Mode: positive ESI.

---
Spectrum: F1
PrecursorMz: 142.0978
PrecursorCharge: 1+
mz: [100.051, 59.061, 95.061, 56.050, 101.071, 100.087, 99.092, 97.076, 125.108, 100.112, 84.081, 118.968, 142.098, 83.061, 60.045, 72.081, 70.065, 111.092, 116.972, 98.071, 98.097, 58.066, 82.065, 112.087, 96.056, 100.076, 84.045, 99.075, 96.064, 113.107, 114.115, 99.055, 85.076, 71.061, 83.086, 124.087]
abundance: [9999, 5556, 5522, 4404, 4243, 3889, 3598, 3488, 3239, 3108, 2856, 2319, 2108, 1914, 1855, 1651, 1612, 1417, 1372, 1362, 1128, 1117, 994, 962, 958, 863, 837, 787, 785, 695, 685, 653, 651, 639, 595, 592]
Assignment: Composition C6H12N3O+; not identified further. Eluted at 8.2 min.
Peaks:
  56.050: C3H6N+ (C3H6N2O lost)
  58.066: C3H8N+ (C3H4N2O lost)
  59.061: C2H7N2+ (C4H5NO lost)
  60.045: C2H6NO+ (C4H6N2 lost)
  70.065: C4H8N+ (C2H4N2O lost)
  71.061: C3H7N2+ (C3H5NO lost)
  72.081: C4H10N+ (C2H2N2O lost)
  82.065: C5H8N+ (CH4N2O lost)
  83.061: C4H7N2+ (C2H5NO lost)
  84.045: C4H6NO+ (C2H6N2 lost)
  84.081: C5H10N+ (CH2N2O lost)
  85.076: C4H9N2+ (C2H3NO lost)
  95.061: C5H7N2+ (CH5NO lost)
  96.056: C4H6N3+ (C2H6O lost)
  97.076: C5H9N2+ (CH3NO lost)
  98.071: C4H8N3+ (C2H4O lost)
  99.055: C4H7N2O+ (C2H5N lost)
  99.092: C5H11N2+ (HNCO lost)
  100.051: C3H6N3O+ (C3H6 lost)
  100.076: C5H10NO+ (CH2N2 lost)
  100.087: C4H10N3+ (C2H2O lost)
  101.071: C4H9N2O+ (C2H3N lost)
  112.087: C5H10N3+ (CH2O lost)
  124.087: C6H10N3+ (H2O lost)
  142.098: C6H12N3O+ (precursor)

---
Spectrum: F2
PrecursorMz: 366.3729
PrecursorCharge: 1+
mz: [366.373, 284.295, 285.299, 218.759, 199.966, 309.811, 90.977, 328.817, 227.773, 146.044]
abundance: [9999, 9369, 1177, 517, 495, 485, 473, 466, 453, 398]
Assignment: C24H48NO+; most likely C24H47NO as [M+H]+. No structure assigned. Eluted at 7.9 min.
Ranked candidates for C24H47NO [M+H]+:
  N-cyclohexyloctadecanamide, CCCCCCCCCCCCCCCCCC(=O)NC1CCCCC1, p=47%
  other, p=53%
Peaks:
  284.295: C18H38NO+ (C6H10 lost)
  366.373: C24H48NO+ (precursor)

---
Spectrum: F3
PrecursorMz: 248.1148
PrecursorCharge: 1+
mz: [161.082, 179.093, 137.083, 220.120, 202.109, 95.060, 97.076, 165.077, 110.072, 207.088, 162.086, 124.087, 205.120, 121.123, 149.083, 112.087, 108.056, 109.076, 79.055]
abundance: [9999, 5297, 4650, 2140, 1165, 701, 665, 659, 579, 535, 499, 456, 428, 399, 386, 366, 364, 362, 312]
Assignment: Best ion formula, uncertain: C11H14N5O2+. Eluted at 7.7 min.
Peaks:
  95.060: C5H7N2+ (C6H7N3O2 lost)
  97.076: C5H9N2+ (C6H5N3O2 lost)
  110.072: C5H8N3+ (C6H6N2O2 lost)
  124.087: C6H10N3+ (C5H4N2O2 lost)
  137.083: C6H9N4+ (C5H5NO2 lost)
  161.082: C8H9N4+ (C3H5NO2 lost)
  165.077: C7H9N4O+ (C4H5NO lost)
  179.093: C8H11N4O+ (C3H3NO lost)
  202.109: C10H12N5+ (CH2O2 lost)
  207.088: C9H11N4O2+ (C2H3N lost)
  220.120: C10H14N5O+ (CO lost)

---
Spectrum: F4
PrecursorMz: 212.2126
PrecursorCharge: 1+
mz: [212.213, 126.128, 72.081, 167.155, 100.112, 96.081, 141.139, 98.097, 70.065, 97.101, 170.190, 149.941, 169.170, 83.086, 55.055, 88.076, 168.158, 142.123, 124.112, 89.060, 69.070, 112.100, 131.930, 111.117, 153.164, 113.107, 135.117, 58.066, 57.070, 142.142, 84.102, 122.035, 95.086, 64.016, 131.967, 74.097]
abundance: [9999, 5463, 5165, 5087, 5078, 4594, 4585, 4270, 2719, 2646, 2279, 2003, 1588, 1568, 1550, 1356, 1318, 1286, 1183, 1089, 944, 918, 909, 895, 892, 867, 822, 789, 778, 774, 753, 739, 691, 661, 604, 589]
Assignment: Composition C12H26N3+; not identified further. Eluted at 7.2 min.
Peaks:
  55.055: C4H7+ (C8H19N3 lost)
  57.070: C4H9+ (C8H17N3 lost)
  58.066: C3H8N+ (C9H18N2 lost)
  69.070: C5H9+ (C7H17N3 lost)
  70.065: C4H8N+ (C8H18N2 lost)
  72.081: C4H10N+ (C8H16N2 lost)
  74.097: C4H12N+ (C8H14N2 lost)
  83.086: C6H11+ (C6H15N3 lost)
  95.086: C7H11+ (C5H15N3 lost)
  96.081: C6H10N+ (C6H16N2 lost)
  97.101: C7H13+ (C5H13N3 lost)
  98.097: C6H12N+ (C6H14N2 lost)
  100.112: C6H14N+ (C6H12N2 lost)
  111.117: C8H15+ (C4H11N3 lost)
  113.107: C6H13N2+ (C6H13N lost)
  124.112: C8H14N+ (C4H12N2 lost)
  126.128: C8H16N+ (C4H10N2 lost)
  141.139: C8H17N2+ (C4H9N lost)
  153.164: C11H21+ (CH5N3 lost)
  167.155: C10H19N2+ (C2H7N lost)
  169.170: C10H21N2+ (C2H5N lost)
  170.190: C11H24N+ (CH2N2 lost)
  212.213: C12H26N3+ (precursor)

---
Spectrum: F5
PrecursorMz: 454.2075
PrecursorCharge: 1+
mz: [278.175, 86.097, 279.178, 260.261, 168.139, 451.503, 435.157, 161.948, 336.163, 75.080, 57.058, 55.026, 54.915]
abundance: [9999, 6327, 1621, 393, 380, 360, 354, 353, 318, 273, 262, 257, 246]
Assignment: C22H32NO9+; most likely C22H31NO9 as [M+H]+. No structure assigned. Class: Organooxygen compounds. Eluted at 3.3 min.
Ranked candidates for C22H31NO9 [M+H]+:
  O=C(O)C1OC(Oc2cc(CCCCC(=O)N3CCCCC3)ccc2O)C(O)C(O)C1O (in silico), p=12%
  O=C(O)C1OC(Oc2ccc(CCCCC(=O)N3CCCCC3)cc2O)C(O)C(O)C1O (in silico), p=10%
  other, p=78%
Peaks:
  86.097: C5H12N+
  278.175: C16H24NO3+ (C6H8O6 lost)

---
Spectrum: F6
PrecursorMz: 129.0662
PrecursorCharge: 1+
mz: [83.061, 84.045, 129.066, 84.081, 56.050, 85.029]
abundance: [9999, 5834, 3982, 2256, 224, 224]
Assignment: Composition C5H9N2O2+; not identified further. Eluted at 0.3 min.
Ranked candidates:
  Glutamine, NC(=O)CCC(N)C(=O)O as [M+H-H2O]+, p=30%
  2-Amino-4-cyanobutanoic acid, N#CCCC(N)C(=O)O as [M+H]+, p=17%
  5-amino-3,4-dihydro-2H-pyrrole-2-carboxylic acid, NC1=NC(C(=O)O)CC1 as [M+H]+, p=6%
  other, p=47%
Peaks:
  83.061: C4H7N2+ (CH2O2 lost)
  84.045: C4H6NO+ (CH3NO lost)
  129.066: C5H9N2O2+ (precursor)

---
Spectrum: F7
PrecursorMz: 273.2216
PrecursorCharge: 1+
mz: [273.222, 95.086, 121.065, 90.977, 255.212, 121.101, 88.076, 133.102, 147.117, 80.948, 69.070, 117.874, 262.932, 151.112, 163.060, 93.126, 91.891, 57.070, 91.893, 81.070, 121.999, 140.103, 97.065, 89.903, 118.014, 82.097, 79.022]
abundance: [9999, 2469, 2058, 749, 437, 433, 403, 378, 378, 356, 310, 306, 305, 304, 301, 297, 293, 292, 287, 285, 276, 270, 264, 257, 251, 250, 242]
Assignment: Composition C19H29O+; not identified further. Eluted at 6.6 min.
Peaks:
  57.070: C4H9+
  69.070: C5H9+
  81.070: C6H9+ (C13H20O lost)
  95.086: C7H11+ (C12H18O lost)
  97.065: C6H9O+ (C13H20 lost)
  121.065: C8H9O+ (C11H20 lost)
  121.101: C9H13+ (C10H16O lost)
  133.102: C10H13+ (C9H16O lost)
  147.117: C11H15+ (C8H14O lost)
  151.112: C10H15O+ (C9H14 lost)
  255.212: C19H27+ (H2O lost)
  273.222: C19H29O+ (precursor)

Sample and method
Organism or sample type: Homo sapiens
Mass spectrometer: Q Exactive
Sample: material: serum
Project: U19 T1000 Serum Untargeted Metabolomics
Tags: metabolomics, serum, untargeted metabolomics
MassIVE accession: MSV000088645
